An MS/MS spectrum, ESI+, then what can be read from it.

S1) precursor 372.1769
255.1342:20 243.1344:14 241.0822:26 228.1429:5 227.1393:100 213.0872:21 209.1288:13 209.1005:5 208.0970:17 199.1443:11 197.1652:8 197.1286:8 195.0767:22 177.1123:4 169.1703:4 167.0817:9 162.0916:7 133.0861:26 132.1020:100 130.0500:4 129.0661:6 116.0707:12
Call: Ion C16H26N3O7+, likely [M+H]+ of C16H25N3O7; structure open. Estimated probability 0.85. RT = 2.2 min.
Peaks:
255.1342 = C12H19N2O4+
243.1344 = C11H19N2O4+
241.0822 = C10H13N2O5+
227.1393 = C11H19N2O3+
213.0872 = C9H13N2O4+
209.1288 = C11H17N2O2+
208.0970 = C11H14NO3+
199.1443 = C10H19N2O2+
197.1652 = C11H21N2O+
197.1286 = C10H17N2O2+
195.0767 = C9H11N2O3+
177.1123 = C8H17O4+
169.1703 = C10H21N2+
167.0817 = C8H11N2O2+
162.0916 = C10H12NO+
133.0861 = C6H13O3+
132.1020 = C6H14NO2+
130.0500 = C5H8NO3+
129.0661 = C5H9N2O2+
116.0707 = C5H10NO2+

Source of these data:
Organism: Chryseobacterium sp. YR221
Acquired on: Q Exactive
Sample: material: culture supernatant; method: C18 reverse phase, positive mode, Q Exactive; extract: methanol-water (1:1); medium: R2A; strain: Chryseobacterium sp. YR221
Study: Populus trees 153 microbial isolates
